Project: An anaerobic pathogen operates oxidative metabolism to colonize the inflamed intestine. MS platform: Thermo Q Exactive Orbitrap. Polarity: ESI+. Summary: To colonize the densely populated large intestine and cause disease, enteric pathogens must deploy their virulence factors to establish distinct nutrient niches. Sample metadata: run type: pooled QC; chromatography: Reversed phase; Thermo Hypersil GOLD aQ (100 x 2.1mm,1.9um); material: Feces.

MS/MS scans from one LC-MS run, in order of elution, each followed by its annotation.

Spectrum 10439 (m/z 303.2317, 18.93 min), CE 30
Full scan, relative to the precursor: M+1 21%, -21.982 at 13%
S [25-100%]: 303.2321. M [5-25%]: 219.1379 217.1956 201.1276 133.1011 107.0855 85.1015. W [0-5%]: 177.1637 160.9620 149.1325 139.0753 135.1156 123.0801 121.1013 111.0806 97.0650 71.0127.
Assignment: Ion formula C20H31O2+; adduct and structure open.
Fragment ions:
71.0127: C3H3O2+
85.1015: C6H13+
97.0650: C6H9O+
107.0855: C8H11+
111.0806: C7H11O+
121.1013: C9H13+
123.0801: C8H11O+
133.1011: C10H13+
139.0753: C8H11O2+
149.1325: C11H17+
177.1637: C13H21+
201.1276: C14H17O+
217.1956: C16H25+
219.1379: C14H19O2+
303.2321: precursor

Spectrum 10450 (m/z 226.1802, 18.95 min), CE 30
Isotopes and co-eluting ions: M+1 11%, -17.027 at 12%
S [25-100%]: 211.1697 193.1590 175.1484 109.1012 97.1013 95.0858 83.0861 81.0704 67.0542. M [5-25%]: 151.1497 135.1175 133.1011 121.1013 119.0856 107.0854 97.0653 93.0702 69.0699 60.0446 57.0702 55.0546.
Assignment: Best ion formula, uncertain: C13H24NO2+.
Fragment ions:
55.0546: C4H7+
57.0702: C4H9+
60.0446: C2H6NO+
67.0542: C5H7+
69.0699: C5H9+
81.0704: C6H9+
83.0861: C6H11+
93.0702: C7H9+
95.0858: C7H11+
97.0653: C6H9O+
97.1013: C7H13+
107.0854: C8H11+
109.1012: C8H13+
119.0856: C9H11+
121.1013: C9H13+
133.1011: C10H13+
135.1175: C10H15+

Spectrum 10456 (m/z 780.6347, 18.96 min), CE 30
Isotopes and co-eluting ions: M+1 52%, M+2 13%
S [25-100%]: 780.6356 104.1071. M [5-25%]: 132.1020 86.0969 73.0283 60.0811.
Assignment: C46H86NO8+; most likely C46H86NO8 as [M]+. No structure assigned. Likely class: Glycerolipids.
Fragment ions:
60.0811: C3H10N+
73.0283: C3H5O2+
86.0969: C5H12N+
104.1071: C5H14NO+
132.1020: C6H14NO2+
780.6356: precursor

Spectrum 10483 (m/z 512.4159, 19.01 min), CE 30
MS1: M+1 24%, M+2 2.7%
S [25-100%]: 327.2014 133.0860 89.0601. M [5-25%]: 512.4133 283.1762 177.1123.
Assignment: C26H58NO8+; most likely C26H54O8 as [M+NH4]+. No structure assigned. Likely class: Organooxygen compounds.
Candidates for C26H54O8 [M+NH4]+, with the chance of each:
Dodecylheptaglycol, CCCCCCCCCCCCOCCOCCOCCOCCOCCOCCOCCO 18%
CCCCCCCCCCC(C)OCCOCCOCCOCCOCCOCCOCCO (in silico) 7%
CCCCCCCC(CCCC)OCCOCCOCCOCCOCCOCCOCCO 6%
not listed 69%
Fragment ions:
89.0601: C4H9O2+
133.0860: C6H13O3+
177.1123: C8H17O4+
283.1762: C12H27O7+
327.2014: C14H31O8+
512.4133: precursor

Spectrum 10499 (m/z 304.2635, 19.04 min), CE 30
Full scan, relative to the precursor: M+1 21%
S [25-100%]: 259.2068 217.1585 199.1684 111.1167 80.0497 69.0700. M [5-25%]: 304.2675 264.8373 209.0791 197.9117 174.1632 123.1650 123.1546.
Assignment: Ion formula C20H34NO+; adduct and structure open.
Fragment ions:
69.0700: C5H9+
80.0497: C5H6N+
111.1167: C8H15+
217.1585: C15H21O+

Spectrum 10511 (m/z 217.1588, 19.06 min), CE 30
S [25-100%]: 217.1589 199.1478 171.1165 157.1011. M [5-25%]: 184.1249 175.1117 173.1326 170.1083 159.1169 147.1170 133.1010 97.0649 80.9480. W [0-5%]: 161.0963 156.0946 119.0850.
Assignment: Ion formula C15H21O+; adduct and structure open.
Fragment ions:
97.0649: C6H9O+
119.0850: C9H11+
133.1010: C10H13+
147.1170: C11H15+
157.1011: C12H13+
159.1169: C12H15+
161.0963: C11H13O+
170.1083: C13H14+•
171.1165: C13H15+
173.1326: C13H17+
175.1117: C12H15O+
184.1249: C14H16+•
199.1478: C15H19+
217.1589: precursor

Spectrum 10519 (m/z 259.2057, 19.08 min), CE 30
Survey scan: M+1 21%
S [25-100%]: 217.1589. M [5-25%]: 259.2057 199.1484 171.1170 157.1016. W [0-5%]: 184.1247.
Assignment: Ion formula C18H27O+; adduct and structure open.
Fragment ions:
157.1016: C12H13+
171.1170: C13H15+
199.1484: C15H19+
217.1589: C15H21O+
259.2057: precursor

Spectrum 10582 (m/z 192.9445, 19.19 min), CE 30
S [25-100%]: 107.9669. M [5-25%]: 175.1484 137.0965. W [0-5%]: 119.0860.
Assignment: Unassigned.

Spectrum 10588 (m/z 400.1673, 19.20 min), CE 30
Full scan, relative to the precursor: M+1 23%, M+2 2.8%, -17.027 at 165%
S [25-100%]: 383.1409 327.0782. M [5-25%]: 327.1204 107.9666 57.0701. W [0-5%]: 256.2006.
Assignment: Ion formula C22H27NO4P+; adduct and structure open. Another ion of the same compound would help confirm this.
Fragment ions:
57.0701: C4H9+
327.0782: C18H16O4P+
383.1409: C22H24O4P+

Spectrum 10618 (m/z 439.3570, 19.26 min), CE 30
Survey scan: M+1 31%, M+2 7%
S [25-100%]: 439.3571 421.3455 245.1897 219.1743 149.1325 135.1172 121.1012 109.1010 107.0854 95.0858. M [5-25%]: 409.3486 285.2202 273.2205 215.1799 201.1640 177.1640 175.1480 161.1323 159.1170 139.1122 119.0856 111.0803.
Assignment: Ion formula C30H47O2+; adduct and structure open.
Fragment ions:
95.0858: C7H11+
107.0854: C8H11+
109.1010: C8H13+
111.0803: C7H11O+
119.0856: C9H11+
121.1012: C9H13+
135.1172: C10H15+
139.1122: C9H15O+
149.1325: C11H17+
159.1170: C12H15+
161.1323: C12H17+
175.1480: C13H19+
177.1640: C13H21+
201.1640: C15H21+
215.1799: C16H23+
219.1743: C15H23O+
245.1897: C17H25O+
273.2205: C19H29O+
421.3455: C30H45O+
439.3571: precursor

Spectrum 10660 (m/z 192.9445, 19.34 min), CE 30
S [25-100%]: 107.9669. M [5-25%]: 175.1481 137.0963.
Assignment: Unknown.

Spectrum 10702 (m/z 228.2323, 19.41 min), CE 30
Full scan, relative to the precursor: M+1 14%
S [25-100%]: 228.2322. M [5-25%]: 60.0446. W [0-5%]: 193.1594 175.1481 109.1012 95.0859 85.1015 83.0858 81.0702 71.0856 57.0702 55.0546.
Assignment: Ion formula C14H30NO+; adduct and structure open.
Candidates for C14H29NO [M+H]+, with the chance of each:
N-dodecylacetamide, CCCCCCCCCCCCNC(C)=O 13%
not listed 87%
Fragment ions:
55.0546: C4H7+
57.0702: C4H9+
60.0446: C2H6NO+
71.0856: C5H11+
81.0702: C6H9+
83.0858: C6H11+
85.1015: C6H13+
95.0859: C7H11+
109.1012: C8H13+
228.2322: precursor

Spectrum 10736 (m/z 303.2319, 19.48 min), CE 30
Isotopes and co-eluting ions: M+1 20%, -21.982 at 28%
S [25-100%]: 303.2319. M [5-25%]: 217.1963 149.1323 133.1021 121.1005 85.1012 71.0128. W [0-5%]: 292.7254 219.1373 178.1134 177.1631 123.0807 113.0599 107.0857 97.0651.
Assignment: Ion formula C20H31O2+; adduct and structure open.
Fragment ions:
71.0128: C3H3O2+
85.1012: C6H13+
97.0651: C6H9O+
107.0857: C8H11+
113.0599: C6H9O2+
121.1005: C9H13+
123.0807: C8H11O+
133.1021: C10H13+
149.1323: C11H17+
177.1631: C13H21+
219.1373: C14H19O2+
303.2319: precursor

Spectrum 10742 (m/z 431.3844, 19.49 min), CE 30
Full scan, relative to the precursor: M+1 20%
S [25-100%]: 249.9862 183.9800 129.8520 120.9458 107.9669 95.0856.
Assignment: Unknown.

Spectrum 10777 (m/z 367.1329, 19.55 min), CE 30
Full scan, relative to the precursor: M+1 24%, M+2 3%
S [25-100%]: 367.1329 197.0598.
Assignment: C25H19O3+; most likely C25H18O3 as [M+H]+. No structure assigned. Likely class: Benzene and substituted derivatives.
Candidates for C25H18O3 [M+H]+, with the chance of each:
bis(4-phenoxyphenyl)methanone, O=C(c1ccc(Oc2ccccc2)cc1)c1ccc(Oc2ccccc2)cc1 46%
bis[4-(4-hydroxyphenyl)phenyl]methanone, O=C(c1ccc(-c2ccc(O)cc2)cc1)c1ccc(-c2ccc(O)cc2)cc1 3%
not listed 51%
Fragment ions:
197.0598: C13H9O2+
367.1329: precursor

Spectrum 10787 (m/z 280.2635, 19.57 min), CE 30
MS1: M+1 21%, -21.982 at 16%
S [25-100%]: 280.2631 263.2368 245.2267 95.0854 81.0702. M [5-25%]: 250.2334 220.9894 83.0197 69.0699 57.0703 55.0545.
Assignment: Ion formula C18H34NO+; adduct and structure open. Likely class: Fatty Acyls.
Fragment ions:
55.0545: C4H7+
57.0703: C4H9+
69.0699: C5H9+
81.0702: C6H9+
95.0854: C7H11+
245.2267: C18H29+
263.2368: C18H31O+
280.2631: precursor

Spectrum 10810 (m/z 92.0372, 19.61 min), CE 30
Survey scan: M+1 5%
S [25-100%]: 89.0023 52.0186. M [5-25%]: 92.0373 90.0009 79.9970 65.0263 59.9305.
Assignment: No annotation.

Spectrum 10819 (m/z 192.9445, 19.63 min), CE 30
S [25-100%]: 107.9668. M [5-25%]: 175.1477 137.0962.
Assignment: No confident match or formula.

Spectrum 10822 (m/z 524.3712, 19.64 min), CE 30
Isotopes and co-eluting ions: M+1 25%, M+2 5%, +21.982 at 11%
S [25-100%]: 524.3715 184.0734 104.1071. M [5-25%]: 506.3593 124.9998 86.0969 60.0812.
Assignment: Level 3: LPC 18:0 | C26H54NO7P | [M+H]+.
Fragment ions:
60.0812: C3H10N+
86.0969: C5H12N+
104.1071: C5H14NO+
124.9998: C2H6O4P+
184.0734: C5H15NO4P+
506.3593: C26H53NO6P+
524.3715: precursor

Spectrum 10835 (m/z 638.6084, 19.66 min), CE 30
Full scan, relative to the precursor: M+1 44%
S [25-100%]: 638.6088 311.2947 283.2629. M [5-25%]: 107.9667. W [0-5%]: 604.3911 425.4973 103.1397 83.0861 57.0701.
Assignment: Ion formula C40H80NO4+; adduct and structure open.
Fragment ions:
57.0701: C4H9+
83.0861: C6H11+
283.2629: C18H35O2+
311.2947: C20H39O2+
638.6088: precursor
